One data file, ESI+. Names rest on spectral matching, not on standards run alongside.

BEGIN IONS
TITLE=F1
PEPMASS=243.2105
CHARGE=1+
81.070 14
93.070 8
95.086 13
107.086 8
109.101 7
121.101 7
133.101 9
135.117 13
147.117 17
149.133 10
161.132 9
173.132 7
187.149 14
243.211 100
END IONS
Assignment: Assigned ions: 187.149 C14H19+, 149.133 C11H17+, 147.117 C11H15+, 135.117 C10H15+, 95.086 C7H11+, 81.070 C6H9+. Ion formula C18H27+; adduct and structure open. Elutes at 5.7 min.

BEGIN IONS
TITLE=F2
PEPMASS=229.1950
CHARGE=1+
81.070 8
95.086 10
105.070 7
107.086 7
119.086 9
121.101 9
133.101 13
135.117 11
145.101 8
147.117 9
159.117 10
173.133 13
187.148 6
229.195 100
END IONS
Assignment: Ion formula C17H25+; adduct and structure open. Elutes at 5.7 min.

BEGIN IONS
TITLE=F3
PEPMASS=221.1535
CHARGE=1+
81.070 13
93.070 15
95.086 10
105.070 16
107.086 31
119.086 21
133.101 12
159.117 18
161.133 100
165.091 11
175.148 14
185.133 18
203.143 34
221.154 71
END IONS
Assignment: Likely formula C14H20O2 ([M+H]+, ion C14H21O2+). Elutes at 5.7 min.

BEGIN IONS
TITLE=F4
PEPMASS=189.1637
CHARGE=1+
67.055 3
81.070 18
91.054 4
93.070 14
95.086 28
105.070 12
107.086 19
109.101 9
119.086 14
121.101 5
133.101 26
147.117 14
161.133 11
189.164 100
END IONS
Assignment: Ion formula C14H21+; adduct and structure open. Elutes at 5.7 min.

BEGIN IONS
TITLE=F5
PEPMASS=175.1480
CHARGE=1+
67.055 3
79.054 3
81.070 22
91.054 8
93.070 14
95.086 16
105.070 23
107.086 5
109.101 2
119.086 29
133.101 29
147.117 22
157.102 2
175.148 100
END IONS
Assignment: Ion formula C13H19+; adduct and structure open. Possibly formed in the source. Elutes at 5.7 min.

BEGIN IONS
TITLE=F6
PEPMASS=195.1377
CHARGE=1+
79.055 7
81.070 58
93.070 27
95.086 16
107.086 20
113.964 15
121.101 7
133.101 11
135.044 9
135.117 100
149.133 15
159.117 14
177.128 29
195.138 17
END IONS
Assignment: Likely formula C12H18O2 ([M+H]+, ion C12H19O2+). Likely class: Lactones. Elutes at 5.7 min.

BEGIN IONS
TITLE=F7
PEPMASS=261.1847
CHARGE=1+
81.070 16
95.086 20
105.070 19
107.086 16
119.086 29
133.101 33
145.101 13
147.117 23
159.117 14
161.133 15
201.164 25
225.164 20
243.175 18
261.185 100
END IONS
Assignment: Ion formula C17H25O2+; adduct and structure open. Elutes at 5.7 min.

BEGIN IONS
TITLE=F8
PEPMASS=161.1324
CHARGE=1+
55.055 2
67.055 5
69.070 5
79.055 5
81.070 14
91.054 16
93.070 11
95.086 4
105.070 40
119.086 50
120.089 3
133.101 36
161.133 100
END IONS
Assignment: Ion formula C12H17+; adduct and structure open. Elutes at 5.8 min.

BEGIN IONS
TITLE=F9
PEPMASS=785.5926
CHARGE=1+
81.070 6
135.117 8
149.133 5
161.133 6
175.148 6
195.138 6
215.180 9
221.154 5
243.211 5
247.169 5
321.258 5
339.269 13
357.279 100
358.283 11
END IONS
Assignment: Ion formula C48H81O8+; adduct and structure open. Likely class: Steroids and steroid derivatives. Elutes at 5.8 min.
Candidates for C24H40O4 [2M+H]+, with the chance of each: Deoxycholic acid, CC(CCC(=O)O)C1CCC2C3CCC4CC(O)CCC4(C)C3CC(O)C12C 0.30; ChenoDeoxyCholic acid, CC(CCC(=O)O)C1CCC2C3C(O)CC4CC(O)CCC4(C)C3CCC12C 0.13; Hyodeoxycholic acid, CC(CCC(=O)O)C1CCC2C3CC(O)C4CC(O)CCC4(C)C3CCC12C 0.05; CC(CCC(=O)O)C1CCC2C3CCC4CC(O)CCC4(C)C3C(O)CC12C 0.04; 1beta,3alpha-Dihydroxy-5beta-cholan-24-oic Acid, CC(CCC(=O)O)C1CCC2C3CCC4CC(O)CC(O)C4(C)C3CCC12C 0.03; other 0.45

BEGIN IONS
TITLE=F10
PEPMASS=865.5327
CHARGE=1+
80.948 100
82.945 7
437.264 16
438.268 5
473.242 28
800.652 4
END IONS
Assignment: No annotation. Elutes at 5.8 min.

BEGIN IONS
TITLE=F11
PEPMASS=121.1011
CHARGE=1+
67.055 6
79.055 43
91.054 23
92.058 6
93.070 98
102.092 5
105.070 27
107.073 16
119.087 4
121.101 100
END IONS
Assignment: Peaks explained: 93.070 C7H9+, 79.055 C6H7+. Ion formula C9H13+; adduct and structure open. Elutes at 5.8 min.

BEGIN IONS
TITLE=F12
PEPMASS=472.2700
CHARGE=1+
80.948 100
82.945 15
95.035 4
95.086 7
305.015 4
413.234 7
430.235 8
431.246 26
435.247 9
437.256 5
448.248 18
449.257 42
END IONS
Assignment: No annotation. Elutes at 5.8 min.

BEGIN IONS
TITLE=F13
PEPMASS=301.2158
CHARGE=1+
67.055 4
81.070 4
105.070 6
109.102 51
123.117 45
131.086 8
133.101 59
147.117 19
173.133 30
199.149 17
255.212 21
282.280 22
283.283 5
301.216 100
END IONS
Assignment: Fragment formulas: 173.133 C13H17+, 133.101 C10H13+, 123.117 C9H15+, 109.102 C8H13+. Ion formula C20H29O2+; adduct and structure open. Likely class: Prenol lipids. Elutes at 5.8 min.

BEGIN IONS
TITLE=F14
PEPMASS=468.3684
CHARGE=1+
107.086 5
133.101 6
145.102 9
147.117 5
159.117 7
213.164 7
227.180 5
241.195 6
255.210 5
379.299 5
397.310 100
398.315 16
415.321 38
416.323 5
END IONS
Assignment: Fragment formulas: 415.321 C27H43O3+, 397.310 C27H41O2+, 145.102 C11H13+. [M+NH4]+ of trihydroxycholestanoic acid (C27H46O5); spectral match. CC(CCCC(C)C1CCC2C3C(O)CC4CC(O)CCC4(C)C3CC(O)C12C)C(=O)O. Class: Lipids and lipid-like molecules > Steroids and steroid derivatives. Elutes at 5.8 min.

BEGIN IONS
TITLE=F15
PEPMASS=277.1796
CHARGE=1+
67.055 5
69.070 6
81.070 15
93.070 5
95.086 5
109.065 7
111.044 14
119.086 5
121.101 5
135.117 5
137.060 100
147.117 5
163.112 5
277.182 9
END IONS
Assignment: Ion formula C17H25O3+; adduct and structure open. Elutes at 5.8 min.

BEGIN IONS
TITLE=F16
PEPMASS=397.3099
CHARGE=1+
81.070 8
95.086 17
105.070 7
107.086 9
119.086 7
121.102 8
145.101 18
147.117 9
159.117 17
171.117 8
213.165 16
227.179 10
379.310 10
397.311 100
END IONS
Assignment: Fragment formulas: 213.165 C16H21+, 159.117 C12H15+, 147.117 C11H15+, 145.101 C11H13+, 107.086 C8H11+, 95.086 C7H11+. Ion formula C27H41O2+; adduct and structure open. Likely class: Steroids and steroid derivatives. Elutes at 5.8 min.
Candidates, with the chance of each: 3beta,7alpha-Dihydroxy-5-cholestenoate, CC(CCCC(C)C1CCC2C3C(O)C=C4CC(O)CCC4(C)C3CCC12C)C(=O)O as [M+H-2H2O]+ 0.22; CC(CCCC(C)C1CCC2C3C=CC4=CC(O)CCC4(C)C3CCC12C)C(=O)O as [M+H-H2O]+ 0.04; 3beta,4beta-dihydroxycholest-5-en-26-oate, CC(CCCC(C)C1CCC2C3CC=C4C(O)C(O)CCC4(C)C3CCC12C)C(=O)O as [M+H-2H2O]+ 0.04; other 0.70

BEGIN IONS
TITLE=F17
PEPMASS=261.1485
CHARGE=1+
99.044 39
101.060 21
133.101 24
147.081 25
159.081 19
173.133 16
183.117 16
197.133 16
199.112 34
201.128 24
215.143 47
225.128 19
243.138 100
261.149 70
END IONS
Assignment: Likely formula C16H20O3 ([M+H]+, ion C16H21O3+). Elutes at 5.9 min.
Candidates, with the chance of each: CC(O)C=CC1C=CC(=O)C1=CCCCCCC(=O)O as [M+H-H2O]+ 0.05; CC=CCC1C=CC(=O)C1=CCC1CCCC(=O)O1 as [M+H]+ 0.05; other 0.90

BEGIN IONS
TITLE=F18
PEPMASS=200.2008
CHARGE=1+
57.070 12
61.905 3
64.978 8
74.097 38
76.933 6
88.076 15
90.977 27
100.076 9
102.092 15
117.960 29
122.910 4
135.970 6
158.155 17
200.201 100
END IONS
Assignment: Peaks explained: 158.155 C9H20NO+, 74.097 C4H12N+. Likely formula C12H25NO ([M+H]+, ion C12H26NO+). Elutes at 6.0 min.
Candidates for C12H25NO [M+H]+, with the chance of each: N,N-diethyloctanamide, CCCCCCCC(=O)N(CC)CC 0.34; N-methyl-N-propyloctanamide, CCCCCCCC(=O)N(C)CCC 0.08; Dodecanamide, CCCCCCCCCCCC(N)=O 0.03; other 0.55

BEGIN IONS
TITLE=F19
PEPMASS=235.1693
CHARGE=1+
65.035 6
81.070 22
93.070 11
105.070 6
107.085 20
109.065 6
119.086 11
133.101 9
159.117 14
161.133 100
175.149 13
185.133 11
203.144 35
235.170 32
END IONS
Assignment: Ion formula C15H23O2+; adduct and structure open. Elutes at 6.0 min.

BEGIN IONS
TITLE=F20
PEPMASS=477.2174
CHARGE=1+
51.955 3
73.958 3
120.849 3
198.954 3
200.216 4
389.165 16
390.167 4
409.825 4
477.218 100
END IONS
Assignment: Not annotated. Elutes at 6.1 min.

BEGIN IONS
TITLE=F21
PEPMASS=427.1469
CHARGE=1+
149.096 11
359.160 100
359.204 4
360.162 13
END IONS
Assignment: Unassigned. Elutes at 6.1 min.

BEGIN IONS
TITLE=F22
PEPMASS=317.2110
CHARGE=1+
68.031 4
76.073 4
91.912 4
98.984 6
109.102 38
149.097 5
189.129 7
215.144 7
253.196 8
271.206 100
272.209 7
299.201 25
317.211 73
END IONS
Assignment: Ion formula C20H29O3+; adduct and structure open. Elutes at 6.2 min.

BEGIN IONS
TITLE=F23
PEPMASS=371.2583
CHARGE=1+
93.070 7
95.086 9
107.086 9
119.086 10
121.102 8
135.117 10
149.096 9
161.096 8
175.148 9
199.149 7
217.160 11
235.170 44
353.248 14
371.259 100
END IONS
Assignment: Ion formula C24H35O3+; adduct and structure open. Likely class: Steroids and steroid derivatives. Elutes at 6.2 min.

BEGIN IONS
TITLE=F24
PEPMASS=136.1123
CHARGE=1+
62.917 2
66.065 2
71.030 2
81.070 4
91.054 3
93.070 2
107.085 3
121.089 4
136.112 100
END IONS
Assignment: Assigned ions: 107.085 C8H11+, 93.070 C7H9+, 91.054 C7H7+, 81.070 C6H9+. Ion formula C9H14N+; adduct and structure open. Elutes at 6.2 min.

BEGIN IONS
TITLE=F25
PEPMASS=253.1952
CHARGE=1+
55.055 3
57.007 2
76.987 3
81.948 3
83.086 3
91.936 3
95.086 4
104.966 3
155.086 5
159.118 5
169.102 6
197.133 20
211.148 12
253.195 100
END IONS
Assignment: Assigned ions: 211.148 C16H19+, 197.133 C15H17+, 169.102 C13H13+, 159.118 C12H15+, 155.086 C12H11+, 95.086 C7H11+. Ion formula C19H25+; adduct and structure open. Elutes at 6.3 min.

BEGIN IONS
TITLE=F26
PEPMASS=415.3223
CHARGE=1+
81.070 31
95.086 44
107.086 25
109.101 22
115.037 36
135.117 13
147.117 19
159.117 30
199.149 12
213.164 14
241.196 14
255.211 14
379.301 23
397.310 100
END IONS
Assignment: Fragments: 397.310 C27H41O2+, 159.117 C12H15+, 95.086 C7H11+, 81.070 C6H9+. Likely formula C27H46O5 ([M+H-2H2O]+, ion C27H43O3+). Likely class: Steroids and steroid derivatives. Elutes at 6.3 min.
Candidates for C27H46O5 [M+H-2H2O]+, with the chance of each: trihydroxycholestanoic acid, CC(CCCC(C)C1CCC2C3C(O)CC4CC(O)CCC4(C)C3CC(O)C12C)C(=O)O 0.18; CC(CCCC(C)C1CC(O)C2C3C(O)CC4CC(O)CCC4(C)C3CCC12C)C(=O)O 0.05; CC(CCCC(C)C1C(O)CC2C3C(O)CC4CC(O)CCC4(C)C3CCC21C)C(=O)O 0.03; other 0.74

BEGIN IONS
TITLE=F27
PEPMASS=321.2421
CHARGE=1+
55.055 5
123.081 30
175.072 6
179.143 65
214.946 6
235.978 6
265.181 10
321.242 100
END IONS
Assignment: Ion formula C20H33O3+; adduct and structure open. Elutes at 6.4 min.

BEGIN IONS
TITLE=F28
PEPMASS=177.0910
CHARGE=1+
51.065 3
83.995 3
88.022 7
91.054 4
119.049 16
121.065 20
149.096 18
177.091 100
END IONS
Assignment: Ion formula C11H13O2+; adduct and structure open. Elutes at 6.5 min.

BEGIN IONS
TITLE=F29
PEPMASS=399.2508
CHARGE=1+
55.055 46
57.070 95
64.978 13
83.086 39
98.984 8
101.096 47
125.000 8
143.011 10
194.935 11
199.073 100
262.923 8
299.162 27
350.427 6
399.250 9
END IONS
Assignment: Ion formula C18H40O7P+; adduct and structure open. Likely class: Organic phosphoric acids and derivatives. Elutes at 6.5 min.

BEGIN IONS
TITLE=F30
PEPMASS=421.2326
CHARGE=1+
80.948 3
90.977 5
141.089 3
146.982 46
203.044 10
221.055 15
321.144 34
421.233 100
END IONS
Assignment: Likely formula C18H39O7P ([M+Na]+, ion C18H39NaO7P+). Likely class: Organic phosphoric acids and derivatives. Elutes at 6.5 min.
Candidates for C18H39O7P [M+Na]+, with the chance of each: Tri(butoxyethyl)phosphate, CCCCOCCOP(=O)(OCCOCCCC)OCCOCCCC 0.17; other 0.83

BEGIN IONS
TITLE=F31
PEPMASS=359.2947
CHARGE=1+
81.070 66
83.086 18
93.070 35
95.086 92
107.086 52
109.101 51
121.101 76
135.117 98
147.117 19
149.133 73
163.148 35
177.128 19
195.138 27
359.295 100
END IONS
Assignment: Neutral formula C24H40O3 ([M+H-H2O]+); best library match Lithocholic acid, SMILES C1C(O)CCC2(C)C1CCC1C2CCC2(C)C(C(C)CCC(=O)O)CCC12. (Steroids and steroid derivatives). Elutes at 6.6 min.

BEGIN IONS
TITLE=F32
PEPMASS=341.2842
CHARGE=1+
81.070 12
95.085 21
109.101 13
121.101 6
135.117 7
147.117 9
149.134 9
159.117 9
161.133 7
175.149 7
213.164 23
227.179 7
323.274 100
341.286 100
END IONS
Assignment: Ion formula C24H37O+; adduct and structure open. Likely class: Steroids and steroid derivatives. Elutes at 6.6 min.

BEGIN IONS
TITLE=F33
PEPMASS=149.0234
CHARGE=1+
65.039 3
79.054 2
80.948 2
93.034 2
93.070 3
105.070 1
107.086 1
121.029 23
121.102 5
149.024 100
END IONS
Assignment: Ion formula C8H5O3+; adduct and structure open. Elutes at 6.7 min.

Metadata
Organism or sample type: Rattus norvegicus
MS platform: Q Exactive
Preparation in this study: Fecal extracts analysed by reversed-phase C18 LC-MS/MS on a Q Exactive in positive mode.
Run details: material: feces; treatment: control diet; setting: chronic disruption of rhythms
Dataset: ONR Primary - Rat - fecal
